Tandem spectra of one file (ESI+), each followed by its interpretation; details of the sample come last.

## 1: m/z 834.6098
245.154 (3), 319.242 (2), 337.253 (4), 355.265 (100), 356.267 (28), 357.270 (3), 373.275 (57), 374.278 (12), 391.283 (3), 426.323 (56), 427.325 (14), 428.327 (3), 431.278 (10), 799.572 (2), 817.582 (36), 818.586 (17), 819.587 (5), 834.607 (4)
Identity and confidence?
The ion is C48H84NO10+. Confidence 0.97. Retention time: 312 s.
Peaks:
- m/z 337.253 C24H33O+
- m/z 355.265 C24H35O2+
- m/z 373.275 C24H37O3+
- m/z 426.323 C24H44NO5+
- m/z 431.278 C26H39O5+
- m/z 817.582 C48H81O10+ (loss of NH3)
- m/z 834.607 C48H84NO10+ (precursor)

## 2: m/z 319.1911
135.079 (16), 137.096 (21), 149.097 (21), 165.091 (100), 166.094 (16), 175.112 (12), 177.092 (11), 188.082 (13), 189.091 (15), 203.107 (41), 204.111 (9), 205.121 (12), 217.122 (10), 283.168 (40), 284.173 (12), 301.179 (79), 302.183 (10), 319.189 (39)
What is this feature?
Likely formula C19H26O4 ([M+H]+, ion C19H27O4+). Confidence 0.79. Retention time: 313 s.
Peaks:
- m/z 137.096 C9H13O+ (loss of C10H14O3)
- m/z 149.097 C10H13O+ (loss of C9H14O3)
- m/z 165.091 C10H13O2+ (loss of C9H14O2)
- m/z 175.112 C12H15O+ (loss of C7H12O3)
- m/z 177.092 C11H13O2+ (loss of C8H14O2)
- m/z 189.091 C12H13O2+ (loss of C7H14O2)
- m/z 203.107 C13H15O2+ (loss of C6H12O2)
- m/z 217.122 C14H17O2+ (loss of C5H10O2)
- m/z 283.168 C19H23O2+ (loss of 2 H2O)
- m/z 301.179 C19H25O3+ (loss of H2O)
- m/z 319.189 C19H27O4+ (precursor)
Candidates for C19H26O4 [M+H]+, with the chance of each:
- Cc1c(C)c2c(c(C)c1O)C=CC(C)(CCCC(C)C(=O)O)O2 (in silico) 0.12
- none of these 0.88

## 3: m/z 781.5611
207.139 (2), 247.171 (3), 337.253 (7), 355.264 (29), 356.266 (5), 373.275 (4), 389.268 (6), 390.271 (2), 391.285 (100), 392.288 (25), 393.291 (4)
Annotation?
The ion is C48H77O8+. Confidence 0.99. Retention time: 327 s.
Peaks:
- m/z 337.253 C24H33O+
- m/z 355.264 C24H35O2+
- m/z 389.268 C24H37O4+
- m/z 391.285 C24H39O4+

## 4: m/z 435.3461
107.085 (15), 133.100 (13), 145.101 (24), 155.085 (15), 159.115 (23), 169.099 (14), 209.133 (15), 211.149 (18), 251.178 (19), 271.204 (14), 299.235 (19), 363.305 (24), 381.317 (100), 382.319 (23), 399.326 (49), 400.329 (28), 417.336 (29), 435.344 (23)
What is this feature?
The ion is C27H47O4+. Likely class: Steroids and steroid derivatives. Confidence 1.00. Retention time: 330 s.
Peaks:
- m/z 107.085 C8H11+
- m/z 145.101 C11H13+
- m/z 155.085 C12H11+
- m/z 209.133 C16H17+
- m/z 211.149 C16H19+
- m/z 363.305 C27H39+ (loss of H8O4)
- m/z 381.317 C27H41O+ (loss of 3 H2O)
- m/z 399.326 C27H43O2+ (loss of 2 H2O)
- m/z 417.336 C27H45O3+ (loss of H2O)
- m/z 435.344 C27H47O4+ (precursor)

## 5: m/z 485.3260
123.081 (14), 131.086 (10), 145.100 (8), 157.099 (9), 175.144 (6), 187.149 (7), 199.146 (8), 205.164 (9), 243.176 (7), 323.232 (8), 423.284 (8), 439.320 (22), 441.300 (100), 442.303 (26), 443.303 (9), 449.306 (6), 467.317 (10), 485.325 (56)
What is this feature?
The ion is C30H45O5+. Confidence 0.98. Retention time: 330 s.
Peaks:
- m/z 123.081 C8H11O+
- m/z 131.086 C10H11+
- m/z 187.149 C14H19+
- m/z 439.320 C29H43O3+ (loss of CH2O2)
- m/z 441.300 C28H41O4+ (loss of C2H4O)
- m/z 449.306 C30H41O3+ (loss of 2 H2O)
- m/z 467.317 C30H43O4+ (loss of H2O)
- m/z 485.325 C30H45O5+ (precursor)
Candidates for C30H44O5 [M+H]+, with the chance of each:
- CC1(C(=O)O)CCC2(C)CCC3(C)C(=CC(=O)C4C5(C)CCC(=O)OC(C)(C)C5CCC43C)C2C1 0.09
- CC1(C(=O)O)CCC2(C)CCC3(C)C(CC(=O)C4C5(C)C=C(O)C(=O)C(C)(C)C5CCC43C)C2C1 0.05
- none of these 0.86

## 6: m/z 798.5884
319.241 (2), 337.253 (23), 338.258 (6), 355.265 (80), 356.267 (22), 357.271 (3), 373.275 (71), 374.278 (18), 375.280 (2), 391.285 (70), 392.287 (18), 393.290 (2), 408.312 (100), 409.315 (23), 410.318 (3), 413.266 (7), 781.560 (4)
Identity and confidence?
The ion is C48H80NO8+. This ion alone may not settle the call. Confidence 0.97. Retention time: 333 s.
Peaks:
- m/z 337.253 C24H33O+
- m/z 355.265 C24H35O2+
- m/z 373.275 C24H37O3+
- m/z 391.285 C24H39O4+
- m/z 408.312 C24H42NO4+

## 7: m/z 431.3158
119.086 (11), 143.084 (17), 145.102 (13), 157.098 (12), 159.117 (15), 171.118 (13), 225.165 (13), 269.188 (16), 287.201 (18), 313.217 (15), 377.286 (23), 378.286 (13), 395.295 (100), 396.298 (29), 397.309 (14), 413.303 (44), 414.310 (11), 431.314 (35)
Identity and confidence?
The ion is C27H43O4+. Confidence 1.00. Retention time: 341 s.
Peaks:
- m/z 119.086 C9H11+
- m/z 159.117 C12H15+
- m/z 171.118 C13H15+
- m/z 225.165 C17H21+
- m/z 287.201 C19H27O2+ (loss of C8H16O2)
- m/z 313.217 C21H29O2+ (loss of C6H14O2)
- m/z 377.286 C27H37O+ (loss of 3 H2O)
- m/z 395.295 C27H39O2+ (loss of 2 H2O)
- m/z 413.303 C27H41O3+ (loss of H2O)
- m/z 431.314 C27H43O4+ (precursor)

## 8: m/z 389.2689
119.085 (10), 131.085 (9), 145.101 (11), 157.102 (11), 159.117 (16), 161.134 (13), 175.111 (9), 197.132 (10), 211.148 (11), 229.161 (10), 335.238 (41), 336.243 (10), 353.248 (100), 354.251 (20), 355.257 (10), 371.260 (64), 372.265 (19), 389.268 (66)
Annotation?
The ion is C24H37O4+. Likely class: Steroids and steroid derivatives. Confidence 1.00. Retention time: 347 s.
Peaks:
- m/z 119.085 C9H11+
- m/z 131.085 C10H11+
- m/z 145.101 C11H13+
- m/z 157.102 C12H13+
- m/z 159.117 C12H15+
- m/z 175.111 C12H15O+
- m/z 197.132 C15H17+ (loss of C9H20O4)
- m/z 211.148 C16H19+ (loss of C8H18O4)
- m/z 335.238 C24H31O+ (loss of 3 H2O)
- m/z 353.248 C24H33O2+ (loss of 2 H2O)
- m/z 371.260 C24H35O3+ (loss of H2O)
- m/z 389.268 C24H37O4+ (precursor)

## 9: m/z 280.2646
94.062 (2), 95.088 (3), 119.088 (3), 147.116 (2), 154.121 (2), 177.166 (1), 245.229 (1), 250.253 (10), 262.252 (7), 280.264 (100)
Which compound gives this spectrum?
The ion is C18H34NO+. Confidence 0.96. Retention time: 348 s.
Peaks:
- m/z 147.116 C11H15+ (loss of C7H19NO)
- m/z 250.253 C17H32N+ (loss of CH2O)
- m/z 262.252 C18H32N+ (loss of H2O)
- m/z 280.264 C18H34NO+ (precursor)

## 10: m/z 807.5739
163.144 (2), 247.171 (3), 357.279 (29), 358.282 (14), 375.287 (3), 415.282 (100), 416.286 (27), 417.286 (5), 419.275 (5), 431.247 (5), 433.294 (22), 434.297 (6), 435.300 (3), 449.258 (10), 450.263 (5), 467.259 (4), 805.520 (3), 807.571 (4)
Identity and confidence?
The ion is C48H80NaO8+. Confidence 1.00. Retention time: 355 s.
Peaks:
- m/z 357.279 C24H37O2+
- m/z 415.282 C24H40NaO4+
- m/z 807.571 C48H80NaO8+ (precursor)

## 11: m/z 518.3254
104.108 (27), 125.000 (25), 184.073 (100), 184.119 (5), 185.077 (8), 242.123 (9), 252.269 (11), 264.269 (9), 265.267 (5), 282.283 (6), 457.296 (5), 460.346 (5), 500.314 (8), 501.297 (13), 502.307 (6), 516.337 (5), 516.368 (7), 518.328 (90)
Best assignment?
Fragments are those of a lysophosphatidylcholine. Mass fits LPC 18:3, C26H48NO7P, as [M+H]+. Retention time: 357 s.
Peaks:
- m/z 104.108 C5H14NO+
- m/z 125.000 C2H6O4P+
- m/z 184.073 C5H15NO4P+
- m/z 252.269 C17H34N+
- m/z 264.269 C18H34N+
- m/z 500.314 C26H47NO6P+ (loss of H2O)
- m/z 501.297 C26H46O7P+ (loss of NH3)
- m/z 518.328 C26H49NO7P+ (precursor)

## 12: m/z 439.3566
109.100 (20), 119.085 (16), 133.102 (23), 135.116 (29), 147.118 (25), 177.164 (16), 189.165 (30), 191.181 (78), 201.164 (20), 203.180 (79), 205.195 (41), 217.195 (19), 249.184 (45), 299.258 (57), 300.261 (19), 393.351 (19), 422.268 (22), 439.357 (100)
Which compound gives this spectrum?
The ion is C30H47O2+. Confidence 1.00. Retention time: 366 s.
Peaks:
- m/z 119.085 C9H11+
- m/z 133.102 C10H13+
- m/z 147.118 C11H15+
- m/z 177.164 C13H21+
- m/z 201.164 C15H21+
- m/z 203.180 C15H23+
- m/z 205.195 C15H25+
- m/z 217.195 C16H25+
- m/z 249.184 C16H25O2+ (loss of C14H22)
- m/z 393.351 C29H45+ (loss of CH2O2)
- m/z 439.357 C30H47O2+ (precursor)

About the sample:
Organism or sample type: Homo sapiens
Instrument: maXis
Study design: Fecal samples from people with cystic fibrosis were profiled by LC-MS for GNPS analysis.
Clinical group: cystic fibrosis
Material: feces
Title: CF Fecal study
